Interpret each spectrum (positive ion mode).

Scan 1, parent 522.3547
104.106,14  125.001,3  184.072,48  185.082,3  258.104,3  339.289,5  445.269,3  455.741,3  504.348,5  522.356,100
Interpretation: lysophosphatidylcholine; LPC 18:1; C26H52NO7P; [M+H]+. Eluted at 521 s.
Peak formulas, by exact mass: 104.106 = C5H14NO+; 184.072 = C5H15NO4P+; 185.082 = C9H13O4+; 339.289 = C21H39O3+; 445.269 = C23H42O6P+ (C3H11NO lost); 504.348 = C26H51NO6P+ (H2O lost); 522.356 = C26H53NO7P+ (precursor)

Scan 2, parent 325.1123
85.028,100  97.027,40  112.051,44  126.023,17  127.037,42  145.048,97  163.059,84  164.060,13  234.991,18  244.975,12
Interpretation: Composition C12H21O10+; not identified further. Class: Organooxygen compounds. Eluted at 17 s.
Peak formulas, by exact mass: 85.028 = C4H5O2+; 97.027 = C5H5O2+; 145.048 = C6H9O4+; 163.059 = C6H11O5+

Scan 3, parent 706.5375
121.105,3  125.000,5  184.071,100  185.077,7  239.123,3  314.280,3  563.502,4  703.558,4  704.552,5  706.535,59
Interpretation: Level 3: PC 30:0 | C38H76NO8P | [M+H]+. Eluted at 714 s.
Peak formulas, by exact mass: 125.000 = C2H6O4P+; 563.502 = C36H67O4+; 706.535 = C38H77NO8P+ (precursor)

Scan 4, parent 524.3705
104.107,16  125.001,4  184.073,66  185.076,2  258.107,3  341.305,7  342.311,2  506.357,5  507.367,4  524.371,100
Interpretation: [M+H]+ of LPC 18:0, C26H54NO7P (rule-based lipid annotation). Branching and the place of the chain on the backbone are not determined. Eluted at 555 s.
Peak formulas, by exact mass: 104.107 = C5H14NO+; 125.001 = C2H6O4P+; 184.073 = C5H15NO4P+; 341.305 = C21H41O3+; 506.357 = C26H53NO6P+ (H2O lost); 524.371 = C26H55NO7P+ (precursor)

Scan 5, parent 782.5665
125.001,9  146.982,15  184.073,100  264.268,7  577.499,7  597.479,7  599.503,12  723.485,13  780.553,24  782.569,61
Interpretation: Composition C42H82NNaO8P+; not identified further. Class: Glycerophospholipids. This ion alone may not settle the call. Eluted at 787 s.
Peak formulas, by exact mass: 146.982 = C2H5NaO4P+; 264.268 = C18H34N+; 782.569 = C42H82NNaO8P+ (precursor)

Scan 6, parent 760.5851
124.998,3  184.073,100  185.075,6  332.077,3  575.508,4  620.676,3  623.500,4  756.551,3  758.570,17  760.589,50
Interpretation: [M+H]+ of PC 34:1, C42H82NO8P (rule-based lipid annotation). Sum composition; the individual chains are not resolved. Eluted at 581 s.
Peak formulas, by exact mass: 184.073 = C5H15NO4P+; 760.589 = C42H83NO8P+ (precursor)

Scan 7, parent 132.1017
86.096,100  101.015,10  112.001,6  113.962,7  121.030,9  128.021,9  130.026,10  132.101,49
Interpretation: Ion C6H14NO2+, likely [M+H]+ of C6H13NO2; structure open. Class: Carboxylic acids and derivatives. Eluted at 425 s.
Chance of each structure for C6H13NO2 [M+H]+: Isoleucine, CCC(C)C(N)C(=O)O, p=0.18; Leucine, CC(C)CC(N)C(=O)O, p=0.04; something else, p=0.78
Peak formulas, by exact mass: 86.096 = C5H12N+ (CH2O2 lost); 132.101 = C6H14NO2+ (precursor)

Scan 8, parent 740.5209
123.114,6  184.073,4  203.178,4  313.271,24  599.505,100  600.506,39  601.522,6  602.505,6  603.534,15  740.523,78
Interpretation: Fragments are those of a phosphatidylethanolamine. Mass fits PE 36:4, C41H74NO8P, as [M+H]+. Eluted at 650 s.
Peak formulas, by exact mass: 203.178 = C15H23+; 313.271 = C19H37O3+; 599.505 = C39H67O4+; 601.522 = C39H69O4+; 603.534 = C39H71O4+; 740.523 = C41H75NO8P+ (precursor)

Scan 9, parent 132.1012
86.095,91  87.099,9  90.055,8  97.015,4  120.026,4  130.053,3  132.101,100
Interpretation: Ion C6H14NO2+, likely [M+H]+ of C6H13NO2; structure open. Class: Carboxylic acids and derivatives. Eluted at 20 s.
Chance of each structure for C6H13NO2 [M+H]+: 2-(propylamino)propanoic acid, CCCNC(C)C(=O)O, p=0.08; Leucine, CC(C)CC(N)C(=O)O, p=0.08; something else, p=0.84
Peak formulas, by exact mass: 86.095 = C5H12N+ (CH2O2 lost); 90.055 = C3H8NO2+ (C3H6 lost); 132.101 = C6H14NO2+ (precursor)

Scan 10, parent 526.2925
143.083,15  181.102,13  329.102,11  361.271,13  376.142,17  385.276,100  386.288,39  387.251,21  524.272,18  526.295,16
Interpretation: Lipid: LPE 22:6 (C27H44NO7P, [M+H]+). Eluted at 485 s.
Peak formulas, by exact mass: 181.102 = C14H13+; 361.271 = C23H37O3+; 385.276 = C25H37O3+; 526.295 = C27H45NO7P+ (precursor)

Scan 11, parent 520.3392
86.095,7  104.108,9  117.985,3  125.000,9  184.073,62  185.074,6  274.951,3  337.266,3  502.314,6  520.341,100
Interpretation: [M+H]+ of LPC 18:2, C26H50NO7P (rule-based lipid annotation). Eluted at 493 s.
Peak formulas, by exact mass: 86.095 = C5H12N+; 104.108 = C5H14NO+; 125.000 = C2H6O4P+; 184.073 = C5H15NO4P+; 520.341 = C26H51NO7P+ (precursor)

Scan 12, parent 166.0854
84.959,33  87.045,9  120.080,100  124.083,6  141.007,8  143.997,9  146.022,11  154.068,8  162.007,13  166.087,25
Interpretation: [M+H]+ of C9H11NO2: Phenylalanine, NC(Cc1ccccc1)C(=O)O. Class: Carboxylic acids and derivatives. Eluted at 46 s.
Chance of each structure for C9H11NO2 [M+H]+: Phenylalanine, NC(Cc1ccccc1)C(=O)O, p=0.94; something else, p=0.06
Peak formulas, by exact mass: 87.045 = C4H7O2+ (C5H5N lost); 120.080 = C8H10N+ phenylalanine immonium; 166.087 = C9H12NO2+ (precursor)

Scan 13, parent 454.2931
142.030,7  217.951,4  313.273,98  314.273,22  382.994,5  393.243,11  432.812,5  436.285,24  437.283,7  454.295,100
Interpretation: [M+H]+ of LPE 16:0, C21H44NO7P (rule-based lipid annotation). Eluted at 506 s.
Peak formulas, by exact mass: 313.273 = C19H37O3+; 454.295 = C21H45NO7P+ (precursor)

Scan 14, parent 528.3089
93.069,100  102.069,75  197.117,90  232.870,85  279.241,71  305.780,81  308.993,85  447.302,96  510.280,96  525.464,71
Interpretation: Level 3: LPE 22:5 | C27H46NO7P | [M+H]+. The chain is known only by its carbons and double bonds. Eluted at 503 s.
Peak formulas, by exact mass: 93.069 = C7H9+; 197.117 = C11H17O3+

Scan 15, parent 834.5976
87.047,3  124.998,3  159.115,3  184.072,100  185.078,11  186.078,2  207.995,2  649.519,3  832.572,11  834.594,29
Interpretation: Fragments are those of a phosphatidylcholine. Mass fits PC 40:6, C48H84NO8P, as [M+H]+. Sum composition; the individual chains are not resolved. Eluted at 713 s.
Peak formulas, by exact mass: 184.072 = C5H15NO4P+; 834.594 = C48H85NO8P+ (precursor)

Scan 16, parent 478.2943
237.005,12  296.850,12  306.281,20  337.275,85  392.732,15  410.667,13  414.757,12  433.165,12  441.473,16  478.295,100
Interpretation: lysophosphatidylethanolamine; LPE 18:2; C23H44NO7P; [M+H]+. Eluted at 490 s.
Peak formulas, by exact mass: 337.275 = C21H37O3+; 478.295 = C23H45NO7P+ (precursor)

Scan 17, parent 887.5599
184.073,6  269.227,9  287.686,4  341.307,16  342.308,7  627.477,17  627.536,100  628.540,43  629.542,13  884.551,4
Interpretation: Ion C47H84O13P+, likely [M+H]+ of C47H83O13P; structure open. Class: Glycerophospholipids. Eluted at 608 s.
Peak formulas, by exact mass: 269.227 = C20H29+; 341.307 = C21H41O3+; 627.536 = C41H71O4+

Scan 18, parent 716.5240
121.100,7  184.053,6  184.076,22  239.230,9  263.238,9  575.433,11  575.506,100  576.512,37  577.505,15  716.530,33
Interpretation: Composition C39H75NO8P+; not identified further. Class: Glycerophospholipids. Eluted at 690 s.
Peak formulas, by exact mass: 121.100 = C9H13+; 184.076 = C12H10NO+; 263.238 = C18H31O+; 575.506 = C37H67O4+

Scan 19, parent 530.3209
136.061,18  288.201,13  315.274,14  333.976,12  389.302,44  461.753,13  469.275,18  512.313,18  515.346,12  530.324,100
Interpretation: lysophosphatidylethanolamine; LPE 22:4; C27H48NO7P; [M+H]+. Eluted at 525 s.
Peak formulas, by exact mass: 136.061 = C4H10NO4+; 389.302 = C25H41O3+; 512.313 = C27H47NO6P+ (H2O lost); 530.324 = C27H49NO7P+ (precursor)

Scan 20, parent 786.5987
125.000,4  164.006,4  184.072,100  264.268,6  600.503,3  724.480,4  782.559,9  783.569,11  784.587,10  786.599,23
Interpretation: Composition C44H85NO8P+; not identified further. Class: Glycerophospholipids. Eluted at 789 s.
Peak formulas, by exact mass: 125.000 = C2H6O4P+; 184.072 = C5H15NO4P+; 264.268 = C18H34N+; 786.599 = C44H85NO8P+ (precursor)

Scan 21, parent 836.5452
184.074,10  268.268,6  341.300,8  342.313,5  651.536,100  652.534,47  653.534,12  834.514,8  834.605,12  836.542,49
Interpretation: PS 40:6, C46H78NO10P, [M+H]+; phosphatidylserine by its class-specific fragments. Eluted at 790 s.
Peak formulas, by exact mass: 342.313 = C24H40N+; 653.534 = C39H73O7+; 836.542 = C46H79NO10P+ (precursor)

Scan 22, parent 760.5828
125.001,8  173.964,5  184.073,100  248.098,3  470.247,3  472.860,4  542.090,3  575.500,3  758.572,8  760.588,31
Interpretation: phosphatidylcholine; PC 34:1; C42H82NO8P; [M+H]+. Eluted at 551 s.
Peak formulas, by exact mass: 125.001 = C2H6O4P+; 184.073 = C5H15NO4P+; 760.588 = C42H83NO8P+ (precursor)

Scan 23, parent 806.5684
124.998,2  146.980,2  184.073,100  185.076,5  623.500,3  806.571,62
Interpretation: Ion C46H81NO8P+, likely [M+H]+ of C46H80NO8P; structure open. Class: Glycerophospholipids. Eluted at 684 s.
Peak formulas, by exact mass: 184.073 = C5H15NO4P+; 806.571 = C46H81NO8P+ (precursor)

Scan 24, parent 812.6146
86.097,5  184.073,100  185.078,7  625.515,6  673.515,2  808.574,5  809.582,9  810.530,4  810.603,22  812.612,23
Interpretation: Lipid: PC 38:3 (C46H86NO8P, [M+H]+). Eluted at 761 s.
Peak formulas, by exact mass: 86.097 = C5H12N+; 184.073 = C5H15NO4P+; 625.515 = C34H74O7P+; 812.612 = C46H87NO8P+ (precursor)

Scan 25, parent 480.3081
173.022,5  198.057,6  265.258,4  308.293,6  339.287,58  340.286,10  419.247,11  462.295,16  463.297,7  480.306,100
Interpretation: Lipid: LPE 18:1 (C23H46NO7P, [M+H]+). Eluted at 517 s.
Peak formulas, by exact mass: 308.293 = C20H38NO+; 339.287 = C21H39O3+; 340.286 = C20H38NO3+; 462.295 = C23H45NO6P+ (H2O lost); 480.306 = C23H47NO7P+ (precursor)

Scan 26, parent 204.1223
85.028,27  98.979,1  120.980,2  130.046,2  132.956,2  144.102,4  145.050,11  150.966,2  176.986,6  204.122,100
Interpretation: Composition C9H18NO4+; not identified further. Eluted at 18 s.
Peak formulas, by exact mass: 85.028 = C4H5O2+; 144.102 = C7H14NO2+ (C2H4O2 lost); 145.050 = C6H9O4+ (C3H9N lost); 204.122 = C9H18NO4+ (precursor)

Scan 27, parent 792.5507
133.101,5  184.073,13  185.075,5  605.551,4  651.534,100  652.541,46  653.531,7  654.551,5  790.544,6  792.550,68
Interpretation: Composition C45H79NO8P+; not identified further. Class: Glycerophospholipids. Eluted at 751 s.
Peak formulas, by exact mass: 133.101 = C10H13+; 184.073 = C5H15NO4P+; 605.551 = C39H73O4+; 651.534 = C43H71O4+; 652.541 = C39H75NO4P+

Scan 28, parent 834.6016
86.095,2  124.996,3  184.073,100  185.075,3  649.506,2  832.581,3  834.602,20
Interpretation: Fragments are those of a phosphatidylcholine. Mass fits PC 40:6, C48H84NO8P, as [M+H]+. Eluted at 679 s.
Peak formulas, by exact mass: 184.073 = C5H15NO4P+; 834.602 = C48H85NO8P+ (precursor)

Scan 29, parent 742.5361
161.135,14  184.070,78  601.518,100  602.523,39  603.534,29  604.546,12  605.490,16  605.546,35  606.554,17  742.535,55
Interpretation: Composition C41H77NO8P+; not identified further. Class: Glycerophospholipids. Eluted at 713 s.
Peak formulas, by exact mass: 601.518 = C39H69O4+; 603.534 = C39H71O4+; 605.490 = C34H70O6P+; 742.535 = C41H77NO8P+ (precursor)

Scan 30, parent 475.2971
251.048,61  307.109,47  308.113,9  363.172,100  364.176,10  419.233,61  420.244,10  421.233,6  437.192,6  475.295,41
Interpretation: Ion C28H44O4P+, likely [M+H]+ of C28H43O4P; structure open. Class: Organic phosphoric acids and derivatives. Eluted at 652 s.
Chance of each structure for C28H43O4P [M+H]+: bis(2,4-ditert-butylphenyl) hydrogen phosphate, CC(C)(C)c1ccc(OP(=O)(O)Oc2ccc(C(C)(C)C)cc2C(C)(C)C)c(C(C)(C)C)c1, p=0.48; something else, p=0.52
Peak formulas, by exact mass: 307.109 = C16H20O4P+; 363.172 = C20H28O4P+; 419.233 = C24H36O4P+ (C4H8 lost); 475.295 = C28H44O4P+ (precursor)

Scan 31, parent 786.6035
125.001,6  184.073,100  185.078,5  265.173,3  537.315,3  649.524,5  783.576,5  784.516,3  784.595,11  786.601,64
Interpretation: [M+H]+ of PC 36:2, C44H84NO8P (rule-based lipid annotation). Eluted at 571 s.
Peak formulas, by exact mass: 184.073 = C5H15NO4P+

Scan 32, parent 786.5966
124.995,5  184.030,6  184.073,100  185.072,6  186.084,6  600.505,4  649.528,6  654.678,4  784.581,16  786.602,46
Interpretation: Fragments are those of a phosphatidylcholine. Mass fits PC 36:2, C44H84NO8P, as [M+H]+. Eluted at 544 s.
Peak formulas, by exact mass: 184.073 = C5H15NO4P+; 649.528 = C40H74O4P+; 786.602 = C44H85NO8P+ (precursor)

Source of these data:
Mass spectrometer: maXis
Run type: pooled QC
Study: CalTech murine model autism study
